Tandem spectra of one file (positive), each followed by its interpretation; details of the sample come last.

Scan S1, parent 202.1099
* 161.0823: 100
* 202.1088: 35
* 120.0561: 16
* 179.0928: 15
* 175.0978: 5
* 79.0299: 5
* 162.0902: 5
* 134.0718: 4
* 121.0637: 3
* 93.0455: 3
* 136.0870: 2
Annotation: The ion is C10H12N5+. tR 85.1 min.
Assigned peaks: 79.0299 = C4H3N2+ (C6H9N3 lost); 120.0561 = C6H6N3+ (C4H6N2 lost); 161.0823 = C8H9N4+ (C2H3N lost); 202.1088 = precursor

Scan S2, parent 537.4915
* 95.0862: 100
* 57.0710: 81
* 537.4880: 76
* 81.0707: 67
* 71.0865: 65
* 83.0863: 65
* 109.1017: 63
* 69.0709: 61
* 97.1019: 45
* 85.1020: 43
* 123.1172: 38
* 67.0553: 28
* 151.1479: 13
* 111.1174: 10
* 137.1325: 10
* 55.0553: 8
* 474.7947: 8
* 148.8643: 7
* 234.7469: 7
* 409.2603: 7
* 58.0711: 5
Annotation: Tentative composition C34H65O4+. tR 85.1 min.
Assigned peaks: 55.0553 = C4H7+; 57.0710 = C4H9+; 67.0553 = C5H7+; 69.0709 = C5H9+; 71.0865 = C5H11+; 81.0707 = C6H9+; 83.0863 = C6H11+; 85.1020 = C6H13+; 95.0862 = C7H11+; 97.1019 = C7H13+; 109.1017 = C8H13+; 111.1174 = C8H15+; 123.1172 = C9H15+; 137.1325 = C10H17+; 537.4880 = precursor

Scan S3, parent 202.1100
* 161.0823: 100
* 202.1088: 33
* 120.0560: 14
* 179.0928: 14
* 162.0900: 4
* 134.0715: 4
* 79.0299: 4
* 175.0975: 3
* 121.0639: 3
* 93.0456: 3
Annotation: The ion is C10H12N5+. tR 85.1 min.
Assigned peaks: 120.0560 = C6H6N3+ (C4H6N2 lost); 134.0715 = C7H8N3+ (C3H4N2 lost); 161.0823 = C8H9N4+ (C2H3N lost); 202.1088 = precursor

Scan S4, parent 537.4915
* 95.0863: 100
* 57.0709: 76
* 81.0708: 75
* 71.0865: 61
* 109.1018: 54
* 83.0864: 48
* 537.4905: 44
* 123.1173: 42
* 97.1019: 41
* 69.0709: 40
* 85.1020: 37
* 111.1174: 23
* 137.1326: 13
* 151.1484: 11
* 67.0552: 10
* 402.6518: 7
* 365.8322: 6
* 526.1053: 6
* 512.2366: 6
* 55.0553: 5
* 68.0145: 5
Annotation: Tentative composition C34H65O4+. tR 85.1 min.
Assigned peaks: 55.0553 = C4H7+; 57.0709 = C4H9+; 67.0552 = C5H7+; 69.0709 = C5H9+; 71.0865 = C5H11+; 81.0708 = C6H9+; 83.0864 = C6H11+; 85.1020 = C6H13+; 95.0863 = C7H11+; 97.1019 = C7H13+; 109.1018 = C8H13+; 111.1174 = C8H15+; 123.1173 = C9H15+; 137.1326 = C10H17+; 151.1484 = C11H19+; 537.4905 = precursor

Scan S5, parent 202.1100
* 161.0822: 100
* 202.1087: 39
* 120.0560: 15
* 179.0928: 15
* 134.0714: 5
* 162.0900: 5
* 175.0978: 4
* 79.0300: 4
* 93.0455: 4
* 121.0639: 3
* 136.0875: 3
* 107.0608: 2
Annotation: The ion is C10H12N5+. tR 85.1 min.
Assigned peaks: 79.0300 = C4H3N2+ (C6H9N3 lost); 93.0455 = C5H5N2+ (C5H7N3 lost); 120.0560 = C6H6N3+ (C4H6N2 lost); 134.0714 = C7H8N3+ (C3H4N2 lost); 161.0822 = C8H9N4+ (C2H3N lost); 202.1087 = precursor

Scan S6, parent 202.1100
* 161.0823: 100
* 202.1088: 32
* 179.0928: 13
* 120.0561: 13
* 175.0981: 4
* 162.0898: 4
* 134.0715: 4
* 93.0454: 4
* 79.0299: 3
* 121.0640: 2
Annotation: The ion is C10H12N5+. tR 85.2 min.
Assigned peaks: 120.0561 = C6H6N3+ (C4H6N2 lost); 161.0823 = C8H9N4+ (C2H3N lost); 175.0981 = C9H11N4+ (HCN lost); 202.1088 = precursor

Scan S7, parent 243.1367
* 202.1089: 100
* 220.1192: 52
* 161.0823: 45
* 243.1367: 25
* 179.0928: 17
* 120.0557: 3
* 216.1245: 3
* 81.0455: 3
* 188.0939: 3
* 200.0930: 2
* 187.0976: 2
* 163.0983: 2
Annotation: The ion is C12H15N6+. Another ion of the same compound would help confirm this. tR 85.2 min.
Assigned peaks: 161.0823 = C8H9N4+ (C4H6N2 lost); 202.1089 = C10H12N5+ (C2H3N lost); 243.1367 = precursor

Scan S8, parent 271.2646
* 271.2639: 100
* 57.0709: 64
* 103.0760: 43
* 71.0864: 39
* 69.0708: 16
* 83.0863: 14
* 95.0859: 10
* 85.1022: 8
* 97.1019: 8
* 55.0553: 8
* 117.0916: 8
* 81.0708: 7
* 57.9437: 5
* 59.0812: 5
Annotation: Likely formula C17H34O2 ([M+H]+, ion C17H35O2+). tR 85.2 min.
Assigned peaks: 55.0553 = C4H7+; 57.0709 = C4H9+; 69.0708 = C5H9+; 71.0864 = C5H11+; 81.0708 = C6H9+ (C11H26O2 lost); 83.0863 = C6H11+ (C11H24O2 lost); 85.1022 = C6H13+ (C11H22O2 lost); 95.0859 = C7H11+ (C10H24O2 lost); 97.1019 = C7H13+ (C10H22O2 lost); 103.0760 = C5H11O2+ (C12H24 lost); 117.0916 = C6H13O2+ (C11H22 lost); 271.2639 = precursor

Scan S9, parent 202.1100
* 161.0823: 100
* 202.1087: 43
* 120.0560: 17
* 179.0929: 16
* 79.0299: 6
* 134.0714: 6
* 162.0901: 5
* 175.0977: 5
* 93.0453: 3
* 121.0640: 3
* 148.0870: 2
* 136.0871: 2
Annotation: The ion is C10H12N5+. tR 85.2 min.
Assigned peaks: 79.0299 = C4H3N2+ (C6H9N3 lost); 120.0560 = C6H6N3+ (C4H6N2 lost); 134.0714 = C7H8N3+ (C3H4N2 lost); 161.0823 = C8H9N4+ (C2H3N lost); 202.1087 = precursor

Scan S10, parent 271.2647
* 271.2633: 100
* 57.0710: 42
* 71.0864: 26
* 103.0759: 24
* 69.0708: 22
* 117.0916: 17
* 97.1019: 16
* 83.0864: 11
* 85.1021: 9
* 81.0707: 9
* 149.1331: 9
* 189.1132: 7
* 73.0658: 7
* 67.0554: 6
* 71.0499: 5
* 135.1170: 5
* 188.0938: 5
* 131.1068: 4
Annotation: Likely formula C17H34O2 ([M+H]+, ion C17H35O2+). tR 85.2 min.
Possible structures for C17H34O2 [M+H]+ (probability): Methyl hexadecanoate, CCCCCCCCCCCCCCCC(=O)OC, p=0.37; something else, p=0.63
Assigned peaks: 57.0710 = C4H9+; 67.0554 = C5H7+; 69.0708 = C5H9+; 71.0499 = C4H7O+; 71.0864 = C5H11+; 73.0658 = C4H9O+ (C13H26O lost); 81.0707 = C6H9+ (C11H26O2 lost); 83.0864 = C6H11+ (C11H24O2 lost); 85.1021 = C6H13+ (C11H22O2 lost); 97.1019 = C7H13+ (C10H22O2 lost); 103.0759 = C5H11O2+ (C12H24 lost); 117.0916 = C6H13O2+ (C11H22 lost); 131.1068 = C7H15O2+ (C10H20 lost); 135.1170 = C10H15+ (C7H20O2 lost); 149.1331 = C11H17+ (C6H18O2 lost); 271.2633 = precursor

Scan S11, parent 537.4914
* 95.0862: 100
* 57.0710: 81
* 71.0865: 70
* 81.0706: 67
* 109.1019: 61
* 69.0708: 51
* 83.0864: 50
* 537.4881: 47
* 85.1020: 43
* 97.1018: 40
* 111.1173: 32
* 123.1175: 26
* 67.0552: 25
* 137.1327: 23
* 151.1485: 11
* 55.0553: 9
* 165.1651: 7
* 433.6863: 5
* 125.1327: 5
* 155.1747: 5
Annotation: Tentative composition C34H65O4+. tR 85.2 min.
Assigned peaks: 55.0553 = C4H7+; 57.0710 = C4H9+; 67.0552 = C5H7+; 69.0708 = C5H9+; 71.0865 = C5H11+; 81.0706 = C6H9+; 83.0864 = C6H11+; 85.1020 = C6H13+; 95.0862 = C7H11+; 97.1018 = C7H13+; 109.1019 = C8H13+; 111.1173 = C8H15+; 123.1175 = C9H15+; 125.1327 = C9H17+; 137.1327 = C10H17+; 151.1485 = C11H19+; 165.1651 = C12H21+; 537.4881 = precursor

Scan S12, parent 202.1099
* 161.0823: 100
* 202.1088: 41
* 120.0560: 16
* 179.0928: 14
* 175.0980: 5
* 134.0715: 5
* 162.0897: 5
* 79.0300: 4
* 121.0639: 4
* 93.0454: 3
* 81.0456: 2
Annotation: The ion is C10H12N5+. tR 85.2 min.
Assigned peaks: 79.0300 = C4H3N2+ (C6H9N3 lost); 120.0560 = C6H6N3+ (C4H6N2 lost); 134.0715 = C7H8N3+ (C3H4N2 lost); 161.0823 = C8H9N4+ (C2H3N lost); 175.0980 = C9H11N4+ (HCN lost); 202.1088 = precursor

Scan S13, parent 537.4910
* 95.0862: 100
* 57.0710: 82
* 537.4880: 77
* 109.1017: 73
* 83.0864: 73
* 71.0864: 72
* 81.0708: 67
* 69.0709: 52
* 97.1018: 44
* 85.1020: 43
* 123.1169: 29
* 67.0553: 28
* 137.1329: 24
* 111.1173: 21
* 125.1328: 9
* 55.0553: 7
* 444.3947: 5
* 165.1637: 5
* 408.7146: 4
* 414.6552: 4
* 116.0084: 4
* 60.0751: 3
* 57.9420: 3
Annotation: Tentative composition C34H65O4+. tR 85.2 min.
Assigned peaks: 55.0553 = C4H7+; 57.0710 = C4H9+; 67.0553 = C5H7+; 69.0709 = C5H9+; 71.0864 = C5H11+; 81.0708 = C6H9+; 83.0864 = C6H11+; 85.1020 = C6H13+; 95.0862 = C7H11+; 97.1018 = C7H13+; 109.1017 = C8H13+; 111.1173 = C8H15+; 123.1169 = C9H15+; 125.1328 = C9H17+; 137.1329 = C10H17+; 537.4880 = precursor

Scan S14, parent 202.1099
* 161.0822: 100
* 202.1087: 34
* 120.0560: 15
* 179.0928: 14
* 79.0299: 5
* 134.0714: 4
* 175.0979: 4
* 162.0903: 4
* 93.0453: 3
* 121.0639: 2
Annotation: The ion is C10H12N5+. tR 85.2 min.
Assigned peaks: 79.0299 = C4H3N2+ (C6H9N3 lost); 120.0560 = C6H6N3+ (C4H6N2 lost); 134.0714 = C7H8N3+ (C3H4N2 lost); 161.0822 = C8H9N4+ (C2H3N lost); 202.1087 = precursor

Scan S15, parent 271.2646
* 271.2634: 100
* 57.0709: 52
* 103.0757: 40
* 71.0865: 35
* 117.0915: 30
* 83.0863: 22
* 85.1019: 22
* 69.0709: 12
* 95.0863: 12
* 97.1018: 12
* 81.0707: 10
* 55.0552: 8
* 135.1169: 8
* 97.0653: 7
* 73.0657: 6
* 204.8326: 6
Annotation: Likely formula C17H34O2 ([M+H]+, ion C17H35O2+). tR 85.3 min.
Possible structures for C17H34O2 [M+H]+ (probability): Methyl hexadecanoate, CCCCCCCCCCCCCCCC(=O)OC, p=0.37; something else, p=0.63
Assigned peaks: 55.0552 = C4H7+; 57.0709 = C4H9+; 69.0709 = C5H9+; 71.0865 = C5H11+; 73.0657 = C4H9O+ (C13H26O lost); 81.0707 = C6H9+ (C11H26O2 lost); 83.0863 = C6H11+ (C11H24O2 lost); 85.1019 = C6H13+ (C11H22O2 lost); 95.0863 = C7H11+ (C10H24O2 lost); 97.0653 = C6H9O+ (C11H26O lost); 97.1018 = C7H13+ (C10H22O2 lost); 103.0757 = C5H11O2+ (C12H24 lost); 117.0915 = C6H13O2+ (C11H22 lost); 135.1169 = C10H15+ (C7H20O2 lost); 271.2634 = precursor

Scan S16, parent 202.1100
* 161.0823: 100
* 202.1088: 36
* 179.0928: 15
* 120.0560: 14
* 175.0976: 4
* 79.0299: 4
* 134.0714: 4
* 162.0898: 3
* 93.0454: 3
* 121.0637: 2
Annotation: The ion is C10H12N5+. tR 85.3 min.
Assigned peaks: 120.0560 = C6H6N3+ (C4H6N2 lost); 161.0823 = C8H9N4+ (C2H3N lost); 202.1088 = precursor

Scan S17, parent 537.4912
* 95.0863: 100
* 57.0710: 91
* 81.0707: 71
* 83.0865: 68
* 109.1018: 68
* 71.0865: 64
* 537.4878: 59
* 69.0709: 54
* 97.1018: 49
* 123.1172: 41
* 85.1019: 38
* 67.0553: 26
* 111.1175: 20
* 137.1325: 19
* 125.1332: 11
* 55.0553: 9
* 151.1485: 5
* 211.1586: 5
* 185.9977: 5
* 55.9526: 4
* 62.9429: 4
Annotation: Tentative composition C34H65O4+. tR 85.3 min.
Assigned peaks: 55.0553 = C4H7+; 57.0710 = C4H9+; 67.0553 = C5H7+; 69.0709 = C5H9+; 71.0865 = C5H11+; 81.0707 = C6H9+; 83.0865 = C6H11+; 85.1019 = C6H13+; 95.0863 = C7H11+; 97.1018 = C7H13+; 109.1018 = C8H13+; 111.1175 = C8H15+; 123.1172 = C9H15+; 125.1332 = C9H17+; 137.1325 = C10H17+; 151.1485 = C11H19+; 537.4878 = precursor

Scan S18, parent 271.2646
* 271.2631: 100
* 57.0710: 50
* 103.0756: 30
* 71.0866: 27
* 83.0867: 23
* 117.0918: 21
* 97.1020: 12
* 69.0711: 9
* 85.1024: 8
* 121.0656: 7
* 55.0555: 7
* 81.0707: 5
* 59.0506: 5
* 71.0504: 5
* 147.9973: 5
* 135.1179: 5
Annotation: Likely formula C17H34O2 ([M+H]+, ion C17H35O2+). Likely class: Fatty Acyls. tR 85.3 min.
Possible structures for C17H34O2 [M+H]+ (probability): Methyl hexadecanoate, CCCCCCCCCCCCCCCC(=O)OC, p=0.37; something else, p=0.63
Assigned peaks: 55.0555 = C4H7+; 57.0710 = C4H9+; 69.0711 = C5H9+; 71.0504 = C4H7O+; 71.0866 = C5H11+; 81.0707 = C6H9+ (C11H26O2 lost); 83.0867 = C6H11+ (C11H24O2 lost); 85.1024 = C6H13+ (C11H22O2 lost); 97.1020 = C7H13+ (C10H22O2 lost); 103.0756 = C5H11O2+ (C12H24 lost); 117.0918 = C6H13O2+ (C11H22 lost); 135.1179 = C10H15+ (C7H20O2 lost); 271.2631 = precursor

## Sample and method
Species: Streptomyces coelicolor
Instrument: Diones UltiMate 3000
Preparation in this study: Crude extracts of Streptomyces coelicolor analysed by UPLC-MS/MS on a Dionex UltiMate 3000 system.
Study: Streptomyces data August 2019
